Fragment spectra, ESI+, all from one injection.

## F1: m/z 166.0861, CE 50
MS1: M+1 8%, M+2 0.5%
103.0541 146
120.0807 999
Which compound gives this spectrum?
Neutral formula C9H11NO2 ([M+H]+); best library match Phenylalanine, SMILES NC(Cc1ccccc1)C(=O)O. Elutes at 2 s.
Annotated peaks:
  120.0807 C8H10N+ loss of CH2O2
  103.0541 C8H7+ loss of CH5NO2

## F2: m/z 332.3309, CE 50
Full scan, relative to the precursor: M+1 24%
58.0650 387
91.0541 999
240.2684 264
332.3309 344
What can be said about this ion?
[M]+ of C23H42N: Benzyl-dimethyl-tetradecylammonium, CCCCCCCCCCCCCC[N+](C)(C)Cc1ccccc1, or an isomer much like it. Estimated probability 0.97. Elutes at 2 s.
Annotated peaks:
  332.3309 C23H42N+ precursor
  240.2684 C16H34N+ loss of C7H8
  91.0541 C7H7+
  58.0650 C3H8N+
Structure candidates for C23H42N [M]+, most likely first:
  Benzyl-dimethyl-tetradecylammonium, CCCCCCCCCCCCCC[N+](C)(C)Cc1ccccc1 (97%)
  other (3%)

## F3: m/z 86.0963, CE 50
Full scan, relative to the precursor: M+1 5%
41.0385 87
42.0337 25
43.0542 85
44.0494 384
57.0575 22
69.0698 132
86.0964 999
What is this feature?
Ion formula C5H12N+; adduct and structure open. May be an in-source fragment. Estimated probability 1.00. Elutes at 2 s.
Annotated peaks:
  86.0964 C5H12N+ precursor
  69.0698 C5H9+ loss of NH3
  44.0494 C2H6N+ loss of C3H6
  43.0542 C3H7+ loss of C2H5N
  42.0337 C2H4N+ loss of C3H8
  41.0385 C3H5+ loss of C2H7N

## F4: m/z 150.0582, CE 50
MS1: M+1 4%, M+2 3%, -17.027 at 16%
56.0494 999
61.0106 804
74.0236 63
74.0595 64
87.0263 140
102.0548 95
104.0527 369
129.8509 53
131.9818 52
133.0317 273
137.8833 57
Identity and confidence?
C5H11NO2S, seen as [M+H]+. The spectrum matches Methionine, CSCCC(N)C(=O)O (MSI level 2). Regioisomers cannot be ruled out by MS2. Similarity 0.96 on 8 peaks. Elutes at 2 s.
Annotated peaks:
  133.0317 C5H9O2S+ loss of NH3
  104.0527 C4H10NS+ loss of CH2O2
  102.0548 C4H8NO2+ loss of CH4S
  87.0263 C4H7S+ loss of CH5NO2
  74.0595 C3H8NO+ loss of C2H4OS
  74.0236 C2H4NO2+ loss of C3H8S
  61.0106 C2H5S+ loss of C3H7NO2
  56.0494 C3H6N+ loss of C2H6O2S

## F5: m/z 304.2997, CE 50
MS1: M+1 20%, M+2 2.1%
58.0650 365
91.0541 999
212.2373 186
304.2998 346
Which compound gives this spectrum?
[M]+ of C21H38N: Benzododecinium, CCCCCCCCCCCC[N+](C)(C)Cc1ccccc1, or an isomer much like it. Estimated probability 0.97. Elutes at 2 s.
Annotated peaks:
  304.2998 C21H38N+ precursor
  212.2373 C14H30N+ loss of C7H8
  91.0541 C7H7+
  58.0650 C3H8N+
Structure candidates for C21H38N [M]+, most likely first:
  Benzododecinium, CCCCCCCCCCCC[N+](C)(C)Cc1ccccc1 (97%)
  other (3%)

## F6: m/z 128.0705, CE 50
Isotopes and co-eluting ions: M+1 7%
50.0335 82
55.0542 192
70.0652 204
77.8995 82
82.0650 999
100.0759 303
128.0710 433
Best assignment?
Ion formula C6H10NO2+; adduct and structure open. Estimated probability 1.00. Elutes at 3 s.
Annotated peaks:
  128.0710 C6H10NO2+ precursor
  100.0759 C5H10NO+ loss of CO
  82.0650 C5H8N+ loss of CH2O2
  70.0652 C4H8N+ loss of C2H2O2
  55.0542 C4H7+ loss of C2H3NO2

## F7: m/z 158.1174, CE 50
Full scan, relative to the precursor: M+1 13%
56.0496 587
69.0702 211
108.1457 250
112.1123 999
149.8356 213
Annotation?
Ion C8H16NO2+, likely [M+H]+ of C8H15NO2; structure open. Likely class: Carboxylic acids and derivatives. Estimated probability 0.90. Elutes at 3 s.
Annotated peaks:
  112.1123 C7H14N+ loss of CH2O2
  69.0702 C5H9+ loss of C3H7NO2
  56.0496 C3H6N+
Structure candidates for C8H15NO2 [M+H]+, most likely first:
  azocane-2-carboxylic acid, O=C(O)C1CCCCCCN1 (37%)
  other (63%)

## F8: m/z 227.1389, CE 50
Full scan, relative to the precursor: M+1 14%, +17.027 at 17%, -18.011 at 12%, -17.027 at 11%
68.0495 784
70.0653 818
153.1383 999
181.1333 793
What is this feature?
Ion C11H19N2O3+, likely [M+H]+ of C11H18N2O3; structure open. Likely class: Carboxylic acids and derivatives. Estimated probability 0.91. Elutes at 4 s.
Annotated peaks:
  181.1333 C10H17N2O+ loss of CH2O2
  153.1383 C9H17N2+ loss of C2H2O3
  70.0653 C4H8N+
  68.0495 C4H6N+

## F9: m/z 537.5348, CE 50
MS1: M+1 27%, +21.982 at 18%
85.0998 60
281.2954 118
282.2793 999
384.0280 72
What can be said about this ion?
Ion formula C34H69N2O2+; adduct and structure open. Estimated probability 0.98. Elutes at 4 s.
Annotated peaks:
  282.2793 C18H36NO+
  281.2954 C18H37N2+
Structure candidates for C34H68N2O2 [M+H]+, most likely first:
  N-[2-(hexadecanoylamino)ethyl]hexadecanamide, CCCCCCCCCCCCCCCC(=O)NCCNC(=O)CCCCCCCCCCCCCCC (28%)
  2-hexyl-N-[2-(2-hexyldecanoylamino)ethyl]decanamide, CCCCCCCCC(CCCCCC)C(=O)NCCNC(=O)C(CCCCCC)CCCCCCCC (4%)
  other (68%)

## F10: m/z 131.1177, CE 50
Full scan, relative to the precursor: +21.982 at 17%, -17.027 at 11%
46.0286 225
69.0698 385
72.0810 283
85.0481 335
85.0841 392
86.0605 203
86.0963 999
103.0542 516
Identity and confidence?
Ion C6H15N2O+, likely [M+H]+ of C6H14N2O; structure open. Estimated probability 0.94. Elutes at 4 s.
Annotated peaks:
  86.0963 C5H12N+ loss of CH3NO
  86.0605 C4H8NO+ loss of C2H7N
  72.0810 C4H10N+ loss of C2H5NO
  69.0698 C5H9+ loss of CH6N2O
  46.0286 CH4NO+ loss of C5H11N
Structure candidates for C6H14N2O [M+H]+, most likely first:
  N-(5-aminopentyl)formamide, NCCCCCNC=O (45%)
  other (55%)

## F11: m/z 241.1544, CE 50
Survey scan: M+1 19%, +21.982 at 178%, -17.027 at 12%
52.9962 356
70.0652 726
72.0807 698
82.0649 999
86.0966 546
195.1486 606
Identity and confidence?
Ion formula C12H21N2O3+; adduct and structure open. Estimated probability 1.00. Elutes at 5 s.
Annotated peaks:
  195.1486 C11H19N2O+ loss of CH2O2
  86.0966 C5H12N+
  82.0649 C5H8N+
  72.0807 C4H10N+
  70.0652 C4H8N+

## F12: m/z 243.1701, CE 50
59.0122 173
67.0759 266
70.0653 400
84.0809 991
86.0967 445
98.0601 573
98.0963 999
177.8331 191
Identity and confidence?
Ion formula C12H23N2O3+; adduct and structure open. Estimated probability 0.96. Elutes at 5 s.
Annotated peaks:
  98.0963 C6H12N+
  98.0601 C5H8NO+
  86.0967 C5H12N+
  84.0809 C5H10N+
  70.0653 C4H8N+
  59.0122 C2H3O2+

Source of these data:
Species: Escherichia coli
Mass spectrometer: Thermo Orbitrap Exploris 240
Time: 4 h
Strain: clinical isolate
Dose: 4x MIC
Material: culture supernatant
Data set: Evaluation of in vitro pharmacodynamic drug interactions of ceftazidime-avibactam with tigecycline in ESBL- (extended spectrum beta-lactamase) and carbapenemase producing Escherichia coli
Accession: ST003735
